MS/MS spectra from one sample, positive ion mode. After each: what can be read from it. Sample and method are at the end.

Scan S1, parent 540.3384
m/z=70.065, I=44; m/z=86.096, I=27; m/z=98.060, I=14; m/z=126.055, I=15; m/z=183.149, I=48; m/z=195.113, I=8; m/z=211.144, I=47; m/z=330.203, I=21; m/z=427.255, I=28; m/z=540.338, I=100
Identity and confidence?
Likely formula C26H45N5O7 ([M+H]+, ion C26H46N5O7+). Likely class: Polypeptides. Estimated probability 0.97. Eluted at 3.7 min.
Chance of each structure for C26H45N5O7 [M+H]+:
- CCC(C)C(N)C(=O)N1CCCC1C(=O)N1CCCC1C(=O)NC(CC(C)C)C(=O)NC(C(=O)O)C(C)O (0.46)
- CCC(C)C(N)C(=O)N1CCCC1C(=O)N1CCCC1C(=O)NC(C(=O)NC(C(=O)O)C(C)O)C(C)CC (in silico) (0.04)
- CC(C)CC(N)C(=O)N1CCCC1C(=O)N1CCCC1C(=O)NC(CC(C)C)C(=O)NC(C(=O)O)C(C)O (in silico) (0.03)
- other (0.47)
Peak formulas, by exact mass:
- m/z 70.065 C4H8N+
- m/z 86.096 C5H12N+
- m/z 98.060 C5H8NO+
- m/z 126.055 C6H8NO2+
- m/z 195.113 C10H15N2O2+
- m/z 211.144 C11H19N2O2+
- m/z 330.203 C15H28N3O5+
- m/z 427.255 C20H35N4O6+ loss of C6H11NO
- m/z 540.338 precursor

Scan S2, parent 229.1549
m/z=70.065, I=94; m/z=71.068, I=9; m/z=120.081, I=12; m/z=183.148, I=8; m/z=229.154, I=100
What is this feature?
The ion is C11H21N2O3+. Likely class: Carboxylic acids and derivatives. Possibly formed in the source. Estimated probability 0.96. Eluted at 3.3 min.
Peak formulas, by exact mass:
- m/z 70.065 C4H8N+ loss of C7H13NO3
- m/z 120.081 C8H10N+ loss of C3H11NO3
- m/z 229.154 precursor

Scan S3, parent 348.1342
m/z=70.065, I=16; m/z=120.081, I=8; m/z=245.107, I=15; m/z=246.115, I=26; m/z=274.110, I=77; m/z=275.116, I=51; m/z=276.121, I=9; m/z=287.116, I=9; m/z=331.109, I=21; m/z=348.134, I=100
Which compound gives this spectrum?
Likely formula C20H17N3O3 ([M+H]+, ion C20H18N3O3+). Likely class: Carboxylic acids and derivatives. Estimated probability 0.95. Eluted at 3.3 min.
Peak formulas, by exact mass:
- m/z 70.065 C4H8N+
- m/z 120.081 C8H10N+
- m/z 245.107 C17H13N2+ loss of C3H5NO3
- m/z 246.115 C17H14N2+•
- m/z 274.110 C18H14N2O+•
- m/z 287.116 C19H15N2O+ loss of CH3NO2
- m/z 331.109 C20H15N2O3+ loss of NH3
- m/z 348.134 precursor

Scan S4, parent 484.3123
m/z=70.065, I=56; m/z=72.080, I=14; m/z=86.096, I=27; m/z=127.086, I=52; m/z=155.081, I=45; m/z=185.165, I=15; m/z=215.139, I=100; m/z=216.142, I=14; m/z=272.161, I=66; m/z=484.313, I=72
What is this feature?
Likely formula C23H41N5O6 ([M+H]+, ion C23H42N5O6+). Likely class: Polypeptides. Estimated probability 0.99. Eluted at 3.5 min.
Chance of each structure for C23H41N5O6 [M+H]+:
- CC(C)CC(NC(=O)C(N)C(C)C)C(=O)NCC(=O)N1CCCC1C(=O)NC(C(=O)O)C(C)C (0.47)
- CCC(C)C(NC(=O)C(N)C(C)C)C(=O)NCC(=O)N1CCCC1C(=O)NC(C(=O)O)C(C)C (in silico) (0.04)
- CCC(C)C(N)C(=O)NC(C(=O)NCC(=O)N1CCCC1C(=O)NC(C(=O)O)C(C)C)C(C)C (in silico) (0.04)
- other (0.45)
Peak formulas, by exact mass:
- m/z 70.065 C4H8N+
- m/z 72.080 C4H10N+
- m/z 86.096 C5H12N+
- m/z 127.086 C6H11N2O+
- m/z 155.081 C7H11N2O2+
- m/z 185.165 C10H21N2O+
- m/z 215.139 C10H19N2O3+
- m/z 272.161 C12H22N3O4+
- m/z 484.313 precursor

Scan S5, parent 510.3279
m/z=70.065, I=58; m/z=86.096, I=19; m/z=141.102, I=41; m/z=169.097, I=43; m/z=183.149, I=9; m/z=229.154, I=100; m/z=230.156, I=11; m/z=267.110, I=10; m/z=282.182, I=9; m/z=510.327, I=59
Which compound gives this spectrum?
Likely formula C25H43N5O6 ([M+H]+, ion C25H44N5O6+). Likely class: Polypeptides. Estimated probability 0.99. Eluted at 4.1 min.
Peak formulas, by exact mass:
- m/z 70.065 C4H8N+
- m/z 86.096 C5H12N+
- m/z 141.102 C7H13N2O+
- m/z 169.097 C8H13N2O2+
- m/z 229.154 C11H21N2O3+
- m/z 510.327 precursor

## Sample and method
Sample origin: Burkholderia
Acquired on: impact
Preparation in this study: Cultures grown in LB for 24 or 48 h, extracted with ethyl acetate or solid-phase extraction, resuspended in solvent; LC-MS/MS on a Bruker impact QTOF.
Medium: LB
Time: 24 h
Strain: Burkholderia cenocepacia K56-2
Extract: solid-phase extraction
Dataset: Burkholderia trimethoprim LB
Accession: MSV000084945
